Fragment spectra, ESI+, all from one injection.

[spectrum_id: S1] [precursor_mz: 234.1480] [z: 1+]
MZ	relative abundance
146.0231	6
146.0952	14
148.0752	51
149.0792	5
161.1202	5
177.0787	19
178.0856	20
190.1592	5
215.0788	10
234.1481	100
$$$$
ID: The ion is C14H20NO2+. tR 147 s.
Assigned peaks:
- 148.0752 C9H10NO+ (loss of C5H10O)
- 177.0787 C10H11NO2+•
- 178.0856 C10H12NO2+ (loss of C4H8)
- 190.1592 C13H20N+ (loss of CO2)
- 234.1481 precursor

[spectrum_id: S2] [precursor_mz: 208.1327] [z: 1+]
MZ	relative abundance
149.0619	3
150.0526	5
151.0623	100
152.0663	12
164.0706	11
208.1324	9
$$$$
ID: The ion is C12H18NO2+. tR 155 s.
Assigned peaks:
- 151.0623 C8H9NO2+•
- 164.0706 C9H10NO2+ (loss of C3H8)
- 208.1324 precursor

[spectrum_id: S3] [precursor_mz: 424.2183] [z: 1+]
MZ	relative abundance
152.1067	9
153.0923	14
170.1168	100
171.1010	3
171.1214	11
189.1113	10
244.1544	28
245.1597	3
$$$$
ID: Likely formula C18H33NO10 ([M+H]+, ion C18H34NO10+). Likely class: Fatty Acyls. tR 157 s.
Assigned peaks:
- 152.1067 C9H14NO+
- 170.1168 C9H16NO2+
- 189.1113 C9H17O4+
- 244.1544 C12H22NO4+

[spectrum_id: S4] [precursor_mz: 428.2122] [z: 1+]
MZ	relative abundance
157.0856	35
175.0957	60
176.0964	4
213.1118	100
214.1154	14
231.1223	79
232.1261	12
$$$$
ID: Likely formula C17H30O11 ([M+NH4]+, ion C17H34NO11+). Likely class: Saccharolipids. tR 167 s.
Assigned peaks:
- 157.0856 C8H13O3+
- 175.0957 C8H15O4+
- 213.1118 C11H17O4+
- 231.1223 C11H19O5+

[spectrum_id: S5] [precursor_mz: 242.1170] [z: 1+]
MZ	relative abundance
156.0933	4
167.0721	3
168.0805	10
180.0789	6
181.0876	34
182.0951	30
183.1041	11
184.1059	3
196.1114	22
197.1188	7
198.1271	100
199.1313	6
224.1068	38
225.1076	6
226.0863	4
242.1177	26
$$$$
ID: Likely formula C15H15NO2 ([M+H]+, ion C15H16NO2+). tR 176 s.
Assigned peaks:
- 168.0805 C12H10N+ (loss of C3H6O2)
- 183.1041 C13H13N+•
- 196.1114 C14H14N+ (loss of CH2O2)
- 198.1271 C14H16N+ (loss of CO2)
- 224.1068 C15H14NO+ (loss of H2O)
- 242.1177 precursor

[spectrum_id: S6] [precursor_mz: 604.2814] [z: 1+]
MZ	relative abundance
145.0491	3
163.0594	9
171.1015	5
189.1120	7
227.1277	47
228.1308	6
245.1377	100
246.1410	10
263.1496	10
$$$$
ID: Likely formula C24H42O16 ([M+NH4]+, ion C24H46NO16+). tR 182 s.
Assigned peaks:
- 163.0594 C6H11O5+
- 171.1015 C9H15O3+
- 189.1120 C9H17O4+
- 227.1277 C12H19O4+
- 245.1377 C12H21O5+
- 263.1496 C12H23O6+

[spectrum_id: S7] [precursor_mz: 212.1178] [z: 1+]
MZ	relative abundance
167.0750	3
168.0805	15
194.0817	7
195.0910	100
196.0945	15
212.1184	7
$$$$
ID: Tentative composition C13H14N3+. tR 185 s.
Assigned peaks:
- 168.0805 C12H10N+ (loss of CH4N2)
- 195.0910 C13H11N2+ (loss of NH3)
- 212.1184 precursor
Ranked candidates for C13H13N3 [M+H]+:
- 2-(9H-pyrido[3,4-b]indol-1-yl)ethanamine, NCCc1nccc2c1[nH]c1ccccc12 (0.16)
- 2-anilinobenzenecarboximidamide, N=C(N)c1ccccc1Nc1ccccc1 (0.06)
- other (0.78)

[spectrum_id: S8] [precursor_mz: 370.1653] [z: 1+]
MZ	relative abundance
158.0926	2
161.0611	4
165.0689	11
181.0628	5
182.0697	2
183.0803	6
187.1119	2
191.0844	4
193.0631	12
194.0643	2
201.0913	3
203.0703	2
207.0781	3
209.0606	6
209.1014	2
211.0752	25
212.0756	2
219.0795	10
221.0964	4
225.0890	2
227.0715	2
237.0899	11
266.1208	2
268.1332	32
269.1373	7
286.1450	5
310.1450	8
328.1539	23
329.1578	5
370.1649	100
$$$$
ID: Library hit: Diacetylmorphine (Heroin); C21H23NO5; [M+H]+; CC(=O)Oc1ccc2c3c1OC1C(OC(C)=O)C=CC4C(C2)N(C)CCC341. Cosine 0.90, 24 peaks. tR 217 s.
Assigned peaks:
- 183.0803 C13H11O+
- 203.0703 C12H11O3+
- 209.0606 C14H9O2+
- 211.0752 C14H11O2+
- 221.0964 C16H13O+
- 268.1332 C17H18NO2+
- 286.1450 C17H20NO3+ (loss of C4H4O2)
- 310.1450 C19H20NO3+ (loss of C2H4O2)
- 328.1539 C19H22NO4+ (loss of C2H2O)
- 370.1649 precursor

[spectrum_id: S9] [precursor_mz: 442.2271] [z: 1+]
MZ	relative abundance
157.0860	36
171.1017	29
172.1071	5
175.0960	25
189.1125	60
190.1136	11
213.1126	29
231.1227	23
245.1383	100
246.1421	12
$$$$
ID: Likely formula C18H32O11 ([M+NH4]+, ion C18H36NO11+). tR 229 s.
Assigned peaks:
- 157.0860 C8H13O3+
- 171.1017 C9H15O3+
- 175.0960 C8H15O4+
- 189.1125 C9H17O4+
- 213.1126 C11H17O4+
- 231.1227 C11H19O5+
- 245.1383 C12H21O5+

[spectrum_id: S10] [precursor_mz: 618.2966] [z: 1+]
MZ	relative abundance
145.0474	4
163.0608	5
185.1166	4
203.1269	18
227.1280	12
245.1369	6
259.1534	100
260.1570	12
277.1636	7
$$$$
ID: Likely formula C25H44O16 ([M+NH4]+, ion C25H48NO16+). Likely class: Glycerolipids. tR 241 s.
Assigned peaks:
- 163.0608 C6H11O5+
- 203.1269 C10H19O4+
- 227.1280 C12H19O4+
- 259.1534 C13H23O5+
- 277.1636 C13H25O6+
Ranked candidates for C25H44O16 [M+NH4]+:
- COC(=O)CCCCCCCC(=O)OCC(COC1OC(CO)C(O)C(O)C1O)OC1OC(CO)C(O)C(O)C1O (in silico) (0.09)
- COC(=O)CCCCCCCC(=O)OCC(O)COC1OC(COC2OC(CO)C(O)C(O)C2O)C(O)C(O)C1O (in silico) (0.03)
- other (0.88)

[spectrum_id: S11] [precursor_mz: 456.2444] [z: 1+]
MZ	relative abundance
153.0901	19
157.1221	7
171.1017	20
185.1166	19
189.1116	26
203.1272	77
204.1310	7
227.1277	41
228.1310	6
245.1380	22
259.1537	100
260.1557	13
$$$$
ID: Likely formula C19H34O11 ([M+NH4]+, ion C19H38NO11+). tR 269 s.
Assigned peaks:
- 153.0901 C9H13O2+
- 157.1221 C9H17O2+
- 171.1017 C9H15O3+
- 185.1166 C10H17O3+
- 189.1116 C9H17O4+
- 203.1272 C10H19O4+
- 227.1277 C12H19O4+
- 245.1380 C12H21O5+
- 259.1537 C13H23O5+

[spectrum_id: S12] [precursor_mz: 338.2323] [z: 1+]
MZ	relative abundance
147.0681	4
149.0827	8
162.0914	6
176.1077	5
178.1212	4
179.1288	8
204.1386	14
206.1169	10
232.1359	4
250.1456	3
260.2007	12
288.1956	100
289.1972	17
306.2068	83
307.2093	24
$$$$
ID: Likely formula C19H31NO4 ([M+H]+, ion C19H32NO4+). tR 317 s.
Assigned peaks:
- 162.0914 C10H12NO+
- 176.1077 C11H14NO+
- 179.1288 C8H19O4+
- 204.1386 C13H18NO+
- 206.1169 C12H16NO2+
- 260.2007 C17H26NO+ (loss of C2H6O3)
- 288.1956 C18H26NO2+ (loss of CH6O2)
- 306.2068 C18H28NO3+ (loss of CH4O)
Ranked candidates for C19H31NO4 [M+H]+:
- CCCCCC(O)C=Cc1ocnc1CCCCCCC(=O)OC (0.24)
- other (0.76)

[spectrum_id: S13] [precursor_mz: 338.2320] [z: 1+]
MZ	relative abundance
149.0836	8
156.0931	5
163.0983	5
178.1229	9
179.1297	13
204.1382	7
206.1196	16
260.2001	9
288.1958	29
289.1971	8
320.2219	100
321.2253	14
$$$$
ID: Likely formula C19H31NO4 ([M+H]+, ion C19H32NO4+). tR 345 s.
Assigned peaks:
- 178.1229 C11H16NO+
- 179.1297 C11H17NO+•
- 204.1382 C13H18NO+
- 260.2001 C17H26NO+ (loss of C2H6O3)
- 288.1958 C18H26NO2+ (loss of CH6O2)
- 320.2219 C19H30NO3+ (loss of H2O)
Ranked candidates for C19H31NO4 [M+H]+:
- CCCCCC(O)C=Cc1ocnc1CCCCCCC(=O)OC (0.48)
- COC1CCC2CC3N(C)CCC4(C(C)C(=O)CCC34O)C2C1O (0.03)
- other (0.49)

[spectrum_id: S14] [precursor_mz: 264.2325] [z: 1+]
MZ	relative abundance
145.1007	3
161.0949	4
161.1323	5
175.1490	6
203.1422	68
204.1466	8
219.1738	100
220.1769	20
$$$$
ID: The ion is C17H30NO+. tR 358 s.
Assigned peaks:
- 161.1323 C12H17+
- 175.1490 C13H19+ (loss of C4H11NO)
- 219.1738 C15H23O+ (loss of C2H7N)

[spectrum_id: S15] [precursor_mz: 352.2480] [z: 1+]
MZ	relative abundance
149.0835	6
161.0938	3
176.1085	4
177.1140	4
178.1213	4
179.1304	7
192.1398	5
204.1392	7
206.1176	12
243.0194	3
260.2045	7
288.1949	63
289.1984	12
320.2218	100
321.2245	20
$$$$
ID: Likely formula C20H33NO4 ([M+H]+, ion C20H34NO4+). tR 393 s.
Assigned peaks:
- 204.1392 C13H18NO+
- 206.1176 C12H16NO2+
- 288.1949 C18H26NO2+ (loss of C2H8O2)
- 320.2218 C19H30NO3+ (loss of CH4O)
Ranked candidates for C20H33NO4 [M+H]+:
- CCCCCCCCCC1C(C(=O)OC)=C(C)NC(C)=C1C(=O)OC (in silico) (0.05)
- C=C1CCCC2(C)CC3OC(=O)C(CN(C)CC(OC)OC)C3CC12 (0.04)
- CCCCCC(=O)C=CC1CCC(=O)N1CCCCCCC(=O)OC (0.03)
- other (0.88)

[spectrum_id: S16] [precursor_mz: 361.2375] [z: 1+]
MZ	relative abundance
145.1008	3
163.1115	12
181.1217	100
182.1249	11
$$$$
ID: The ion is C22H33O4+. tR 399 s.
Assigned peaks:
- 163.1115 C11H15O+
- 181.1217 C11H17O2+

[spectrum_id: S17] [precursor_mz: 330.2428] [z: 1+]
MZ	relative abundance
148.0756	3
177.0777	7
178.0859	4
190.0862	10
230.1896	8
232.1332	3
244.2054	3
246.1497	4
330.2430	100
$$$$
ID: The ion is C21H32NO2+. tR 438 s.
Assigned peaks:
- 148.0756 C9H10NO+
- 177.0777 C10H11NO2+•
- 178.0859 C10H12NO2+
- 190.0862 C11H12NO2+
- 230.1896 C16H24N+
- 232.1332 C14H18NO2+ (loss of C7H14)
- 244.2054 C17H26N+ (loss of C4H6O2)
- 246.1497 C15H20NO2+ (loss of C6H12)
- 330.2430 precursor

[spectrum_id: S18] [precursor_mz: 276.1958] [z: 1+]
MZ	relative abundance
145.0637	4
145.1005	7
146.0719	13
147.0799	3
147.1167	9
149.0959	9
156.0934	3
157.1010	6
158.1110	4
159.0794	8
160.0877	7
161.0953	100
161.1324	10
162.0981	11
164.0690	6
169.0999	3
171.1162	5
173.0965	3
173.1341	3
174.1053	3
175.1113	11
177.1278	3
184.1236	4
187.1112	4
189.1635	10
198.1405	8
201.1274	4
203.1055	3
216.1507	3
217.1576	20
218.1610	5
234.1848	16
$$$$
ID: The ion is C17H26NO2+. tR 526 s.
Assigned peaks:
- 145.1005 C11H13+
- 146.0719 C10H10O+•
- 147.1167 C11H15+
- 149.0959 C10H13O+
- 157.1010 C12H13+
- 161.0953 C11H13O+
- 161.1324 C12H17+
- 171.1162 C13H15+
- 175.1113 C12H15O+
- 187.1112 C13H15O+ (loss of C4H11NO)
- 189.1635 C14H21+ (loss of C3H5NO2)
- 234.1848 C15H24NO+ (loss of C2H2O)

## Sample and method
Source given for the study: environmental samples
Run details: material: algae extract; extract: PPL solid-phase extraction; method: laboratory 10
Data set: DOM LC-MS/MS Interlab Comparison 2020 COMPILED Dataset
